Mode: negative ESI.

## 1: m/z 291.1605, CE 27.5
strong (>30%): 133.0297 [C8H5O2-] 276.1369 [C16H20O4-•] 291.1606 [C17H23O4- (precursor)]
medium (5-30%): 105.0347 [C7H5O-] 134.0384 177.0194 [C9H5O4-] 178.0272
weak (<5%): 69.0308 95.0505 121.0296 137.0244 160.0168 175.0402 193.0505 277.1403
Result: Level 3: related to the [M-H]- ion of Methyl ferulate, COC(=O)C=Cc1ccc(O)c(OC)c1, with +C6H12 (+84.0939 Da). So [M-H]- of C17H24O4. The formula is firmer than the structure. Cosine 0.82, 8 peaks.

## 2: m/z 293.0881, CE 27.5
strong (>30%): 59.0138 [C2H3O2-] 71.0139 [C3H3O2-] 89.0245 [C3H5O3-]
medium (5-30%): 58.0061 69.0346 72.9931 [C2HO3-] 73.0295 [C3H5O2-] 85.0296 [C4H5O2-] 97.0298 [C5H5O2-] 101.0245 [C4H5O3-] 113.0248 [C5H5O3-] 125.0246 131.0350 [C5H7O4-] 134.0377 149.0459
weak (<5%): 57.0344 [C3H5O-] 81.0347 83.0139 [C4H3O2-] 87.0090 [C3H3O3-] 96.9600 111.0089 [C5H3O3-] 135.0453
Result: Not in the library, but it fragments like 2-methylidene-4-[(2R,3R,4S,5S,6R)-3,4,5-trihydroxy-6-(hydroxymethyl)oxan-2-yl]oxybutanoic acid (C=C(CCOC1OC(CO)C(O)C(O)C1O)C(=O)O) offset by +15.9949 = +O. Ion C11H17O9-, neutral C11H18O9. Likely change: an extra oxygen (hydroxylated or oxidized form). The link is tentative. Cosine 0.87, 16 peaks.

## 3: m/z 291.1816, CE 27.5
strong (>30%): 59.0138 [C2H3O2-] 71.0139 [C3H3O2-] 73.0295 [C3H5O2-] 85.0296 [C4H5O2-] 101.0245 [C4H5O3-] 113.0246 [C5H5O3-]
medium (5-30%): 55.0188 57.0345 83.0139 [C4H3O2-] 89.0245 95.0139 99.0089 159.0301 161.0457 291.1815 [C14H27O6- (precursor)]
weak (<5%): 58.0061 72.9932 86.0011 87.0091 111.0091 129.0194 143.0351
Result: [M-H]- of Octyl beta-D-glucopyranoside (C14H28O6); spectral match. CCCCCCCCOC1OC(CO)C(O)C(O)C1O Isomers are not excluded. (Fatty Acyls). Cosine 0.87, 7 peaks.

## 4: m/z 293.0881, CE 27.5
strong (>30%): 59.0138 [C2H3O2-] 71.0139 [C3H3O2-] 89.0245 [C3H5O3-]
medium (5-30%): 58.0061 69.0346 72.9931 [C2HO3-] 73.0295 [C3H5O2-] 85.0296 [C4H5O2-] 97.0298 [C5H5O2-] 101.0245 [C4H5O3-] 113.0248 [C5H5O3-] 125.0246 131.0350 [C5H7O4-] 134.0377 149.0459
weak (<5%): 57.0344 [C3H5O-] 81.0347 83.0139 [C4H3O2-] 87.0090 [C3H3O3-] 96.9600 111.0089 [C5H3O3-] 135.0453
Result: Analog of 2-methylidene-4-[(2R,3R,4S,5S,6R)-3,4,5-trihydroxy-6-(hydroxymethyl)oxan-2-yl]oxybutanoic acid (C=C(CCOC1OC(CO)C(O)C(O)C1O)C(=O)O); mass difference +15.9949, +O. So [M-H]- of C11H18O9. Reads as an extra oxygen (hydroxylated or oxidized form). The scaffold is a hypothesis. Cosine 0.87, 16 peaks.

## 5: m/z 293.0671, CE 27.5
strong (>30%): 85.0296 [C4H5O2-] 145.0297 [C9H5O2-] 147.0301 [C5H7O5-]
medium (5-30%): 57.0345 [C3H5O-] 59.0139 [C2H3O2-] 71.0139 [C3H3O2-] 89.0245 [C3H5O3-] 117.0347 [C8H5O-] 293.0667 [C14H13O7- (precursor)]
weak (<5%): 55.0187 72.9932 83.0137 84.0217 109.0296 113.0245 119.0504 [C8H7O-] 135.0455 163.0400 [C9H7O3-] 189.0556 231.0666 249.0772
Result: Composition C14H13O7-; not identified further. Likely class: Cinnamic acids and derivatives. Confidence 1.00.

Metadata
Organism listed for the study: Schisandra chinensis
Mass spectrometer: Q Exactive
Study: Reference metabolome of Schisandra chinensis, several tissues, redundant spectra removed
